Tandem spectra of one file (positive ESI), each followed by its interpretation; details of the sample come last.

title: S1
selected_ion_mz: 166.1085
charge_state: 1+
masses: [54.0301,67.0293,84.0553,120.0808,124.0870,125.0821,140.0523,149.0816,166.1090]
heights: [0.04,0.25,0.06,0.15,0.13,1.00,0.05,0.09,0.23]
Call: Ion formula C7H12N5+; adduct and structure open. Retention time: 590 s.
Peak formulas, by exact mass: 166.1090 = C7H12N5+ precursor; 149.0816 = C7H9N4+; 125.0821 = C5H9N4+; 124.0870 = C6H10N3+; 84.0553 = C3H6N3+; 67.0293 = C3H3N2+

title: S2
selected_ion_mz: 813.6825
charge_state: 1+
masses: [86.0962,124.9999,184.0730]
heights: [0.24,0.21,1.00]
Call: SM 42:2;O2, C47H93N2O6P, [M+H]+; sphingomyelin by its class-specific fragments. Retention time: 590 s.
Peak formulas, by exact mass: 184.0730 = C5H15NO4P+; 124.9999 = C2H6O4P+; 86.0962 = C5H12N+

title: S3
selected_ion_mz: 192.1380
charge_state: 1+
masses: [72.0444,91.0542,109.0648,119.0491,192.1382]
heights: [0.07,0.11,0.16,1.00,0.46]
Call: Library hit: DEET; C12H17NO; [M+H]+; CCN(CC)C(=O)c1cccc(C)c1. (Benzenoids > Benzene and substituted derivatives). Retention time: 591 s.
Peak formulas, by exact mass: 192.1382 = C12H18NO+ precursor; 119.0491 = C8H7O+; 109.0648 = C7H9O+; 91.0542 = C7H7+; 72.0444 = C3H6NO+

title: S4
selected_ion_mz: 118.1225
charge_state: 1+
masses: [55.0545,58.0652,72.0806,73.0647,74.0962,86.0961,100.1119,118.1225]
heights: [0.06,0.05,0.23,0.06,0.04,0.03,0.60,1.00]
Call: Best structure, with high confidence: N,N-Diethylethanolamine, CCN(CC)CCO (C6H15NO, [M+H]+). Likely class: Organonitrogen compounds. Retention time: 592 s.
Ranked candidates for C6H15NO [M+H]+: N,N-Diethylethanolamine, CCN(CC)CCO: 96%; other: 4%
Peak formulas, by exact mass: 118.1225 = C6H16NO+ precursor; 100.1119 = C6H14N+; 86.0961 = C5H12N+; 74.0962 = C4H12N+; 73.0647 = C4H9O+; 72.0806 = C4H10N+; 58.0652 = C3H8N+; 55.0545 = C4H7+

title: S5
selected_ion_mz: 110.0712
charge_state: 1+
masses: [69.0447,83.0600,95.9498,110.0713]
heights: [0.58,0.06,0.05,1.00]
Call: Ion formula C5H8N3+; adduct and structure open. Retention time: 593 s.
Peak formulas, by exact mass: 110.0713 = C5H8N3+ precursor; 83.0600 = C4H7N2+; 69.0447 = C3H5N2+

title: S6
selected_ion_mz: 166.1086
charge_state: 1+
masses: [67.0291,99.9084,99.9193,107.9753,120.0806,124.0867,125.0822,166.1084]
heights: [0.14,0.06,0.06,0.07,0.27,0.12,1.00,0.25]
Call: Ion formula C7H12N5+; adduct and structure open. Retention time: 593 s.
Peak formulas, by exact mass: 166.1084 = C7H12N5+ precursor; 125.0822 = C5H9N4+; 124.0867 = C6H10N3+; 67.0291 = C3H3N2+

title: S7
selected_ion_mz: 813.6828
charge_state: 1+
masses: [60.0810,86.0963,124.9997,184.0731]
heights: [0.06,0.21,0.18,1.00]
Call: sphingomyelin; SM 42:2;O2; C47H93N2O6P; [M+H]+. Retention time: 594 s.
Peak formulas, by exact mass: 184.0731 = C5H15NO4P+; 124.9997 = C2H6O4P+; 86.0963 = C5H12N+; 60.0810 = C3H10N+

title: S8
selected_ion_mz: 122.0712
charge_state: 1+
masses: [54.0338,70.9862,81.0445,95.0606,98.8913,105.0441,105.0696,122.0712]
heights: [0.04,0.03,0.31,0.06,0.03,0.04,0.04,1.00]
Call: Ion formula C6H8N3+; adduct and structure open. Retention time: 595 s.
Peak formulas, by exact mass: 122.0712 = C6H8N3+ precursor; 105.0441 = C6H5N2+; 95.0606 = C5H7N2+; 81.0445 = C4H5N2+; 54.0338 = C3H4N+

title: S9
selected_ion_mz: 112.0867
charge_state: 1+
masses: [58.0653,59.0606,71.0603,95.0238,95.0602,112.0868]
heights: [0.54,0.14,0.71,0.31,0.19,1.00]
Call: Ion formula C5H10N3+; adduct and structure open. Retention time: 595 s.
Peak formulas, by exact mass: 112.0868 = C5H10N3+ precursor; 95.0602 = C5H7N2+; 71.0603 = C3H7N2+; 59.0606 = C2H7N2+; 58.0653 = C3H8N+

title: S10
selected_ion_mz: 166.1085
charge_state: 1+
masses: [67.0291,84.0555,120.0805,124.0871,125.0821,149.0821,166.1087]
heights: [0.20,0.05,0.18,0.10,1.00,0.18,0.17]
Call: Ion formula C7H12N5+; adduct and structure open. Retention time: 597 s.
Peak formulas, by exact mass: 166.1087 = C7H12N5+ precursor; 149.0821 = C7H9N4+; 125.0821 = C5H9N4+; 124.0871 = C6H10N3+; 84.0555 = C3H6N3+; 67.0291 = C3H3N2+

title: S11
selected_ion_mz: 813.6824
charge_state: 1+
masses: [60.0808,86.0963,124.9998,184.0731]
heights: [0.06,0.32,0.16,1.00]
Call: SM 42:2;O2, C47H93N2O6P, [M+H]+; sphingomyelin by its class-specific fragments. Retention time: 597 s.
Peak formulas, by exact mass: 184.0731 = C5H15NO4P+; 124.9998 = C2H6O4P+; 86.0963 = C5H12N+; 60.0808 = C3H10N+

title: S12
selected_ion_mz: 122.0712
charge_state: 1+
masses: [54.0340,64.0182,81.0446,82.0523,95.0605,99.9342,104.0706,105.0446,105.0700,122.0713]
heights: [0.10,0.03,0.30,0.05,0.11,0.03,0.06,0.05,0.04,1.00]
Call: Ion formula C6H8N3+; adduct and structure open. Retention time: 599 s.
Peak formulas, by exact mass: 122.0713 = C6H8N3+ precursor; 105.0446 = C6H5N2+; 95.0605 = C5H7N2+; 81.0446 = C4H5N2+; 64.0182 = C4H2N+; 54.0340 = C3H4N+

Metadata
Sample origin: Mus musculus
MS platform: Q Exactive
Preparation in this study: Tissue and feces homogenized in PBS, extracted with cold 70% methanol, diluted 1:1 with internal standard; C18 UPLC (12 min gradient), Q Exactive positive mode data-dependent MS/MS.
Run details: extract: 70% methanol; material: ileum
Dataset: BAAT knockout mouse metabolome
